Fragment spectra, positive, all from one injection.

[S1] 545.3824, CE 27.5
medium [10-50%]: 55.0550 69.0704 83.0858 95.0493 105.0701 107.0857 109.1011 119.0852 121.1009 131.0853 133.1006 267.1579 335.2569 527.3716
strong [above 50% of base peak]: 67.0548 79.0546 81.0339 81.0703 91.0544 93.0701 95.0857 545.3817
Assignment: The ion is C33H53O6+.
Peak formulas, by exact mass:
  545.3817: C33H53O6+ precursor
  527.3716: C33H51O5+ (loss of H2O)
  335.2569: C21H35O3+
  267.1579: C15H23O4+
  133.1006: C10H13+
  131.0853: C10H11+
  121.1009: C9H13+
  119.0852: C9H11+
  109.1011: C8H13+
  107.0857: C8H11+
  105.0701: C8H9+
  95.0857: C7H11+
  95.0493: C6H7O+
  93.0701: C7H9+
  91.0544: C7H7+
  83.0858: C6H11+
  81.0703: C6H9+
  81.0339: C5H5O+
  79.0546: C6H7+
  69.0704: C5H9+
  67.0548: C5H7+
  55.0550: C4H7+

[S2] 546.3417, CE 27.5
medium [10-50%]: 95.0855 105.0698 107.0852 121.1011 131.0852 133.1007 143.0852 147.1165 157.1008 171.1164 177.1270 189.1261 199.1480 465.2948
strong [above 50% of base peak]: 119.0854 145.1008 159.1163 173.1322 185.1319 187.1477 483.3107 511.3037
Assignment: Likely formula C31H44O7 ([M+NH4]+, ion C31H48NO7+).
Peak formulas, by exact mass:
  511.3037: C31H43O6+ (loss of H2O + NH3)
  483.3107: C30H43O5+ (loss of CH5NO2)
  199.1480: C15H19+
  187.1477: C14H19+
  185.1319: C14H17+
  177.1270: C12H17O+
  173.1322: C13H17+
  171.1164: C13H15+
  159.1163: C12H15+
  157.1008: C12H13+
  147.1165: C11H15+
  145.1008: C11H13+
  143.0852: C11H11+
  133.1007: C10H13+
  131.0852: C10H11+
  121.1011: C9H13+
  119.0854: C9H11+
  107.0852: C8H11+
  105.0698: C8H9+
  95.0855: C7H11+

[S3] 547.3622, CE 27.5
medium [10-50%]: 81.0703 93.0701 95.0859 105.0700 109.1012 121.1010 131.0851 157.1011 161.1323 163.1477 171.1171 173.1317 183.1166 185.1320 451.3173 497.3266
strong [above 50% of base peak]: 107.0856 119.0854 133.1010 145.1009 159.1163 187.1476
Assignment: The ion is C32H51O7+.
Peak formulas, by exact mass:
  497.3266: C31H45O5+ (loss of CH6O2)
  187.1476: C14H19+
  185.1320: C14H17+
  183.1166: C14H15+
  173.1317: C13H17+
  171.1171: C13H15+
  163.1477: C12H19+
  161.1323: C12H17+
  159.1163: C12H15+
  157.1011: C12H13+
  145.1009: C11H13+
  133.1010: C10H13+
  131.0851: C10H11+
  121.1010: C9H13+
  119.0854: C9H11+
  109.1012: C8H13+
  107.0856: C8H11+
  105.0700: C8H9+
  95.0859: C7H11+
  93.0701: C7H9+
  81.0703: C6H9+

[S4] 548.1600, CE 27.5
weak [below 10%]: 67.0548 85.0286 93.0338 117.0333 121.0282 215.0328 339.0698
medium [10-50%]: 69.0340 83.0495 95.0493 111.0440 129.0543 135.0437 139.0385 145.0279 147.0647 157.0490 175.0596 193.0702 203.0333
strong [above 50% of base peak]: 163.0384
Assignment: The ion is C22H30NO15+.
Peak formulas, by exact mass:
  339.0698: C15H15O9+
  215.0328: C12H7O4+
  203.0333: C11H7O4+
  193.0702: C7H13O6+
  175.0596: C7H11O5+
  163.0384: C9H7O3+
  157.0490: C7H9O4+
  147.0647: C6H11O4+
  145.0279: C9H5O2+
  139.0385: C7H7O3+
  135.0437: C8H7O2+
  129.0543: C6H9O3+
  121.0282: C7H5O2+
  117.0333: C8H5O+
  111.0440: C6H7O2+
  95.0493: C6H7O+
  93.0338: C6H5O+
  85.0286: C4H5O2+
  83.0495: C5H7O+
  69.0340: C4H5O+
  67.0548: C5H7+

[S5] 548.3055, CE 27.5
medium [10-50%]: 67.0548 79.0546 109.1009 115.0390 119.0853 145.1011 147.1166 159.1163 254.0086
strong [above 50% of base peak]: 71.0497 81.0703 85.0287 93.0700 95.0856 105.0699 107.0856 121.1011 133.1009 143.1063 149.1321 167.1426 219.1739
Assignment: Likely formula C26H42O11 ([M+NH4]+, ion C26H46NO11+).
Peak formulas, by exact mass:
  219.1739: C15H23O+
  167.1426: C11H19O+
  159.1163: C12H15+
  149.1321: C11H17+
  147.1166: C11H15+
  145.1011: C11H13+
  143.1063: C8H15O2+
  133.1009: C10H13+
  121.1011: C9H13+
  119.0853: C9H11+
  115.0390: C5H7O3+
  109.1009: C8H13+
  107.0856: C8H11+
  105.0699: C8H9+
  95.0856: C7H11+
  93.0700: C7H9+
  85.0287: C4H5O2+
  81.0703: C6H9+
  79.0546: C6H7+
  71.0497: C4H7O+
  67.0548: C5H7+

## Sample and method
Study organism: Nerium oleander
Acquired on: Q Exactive
Dataset: Reference metabolome of Nerium oleander, several tissues, redundant spectra removed
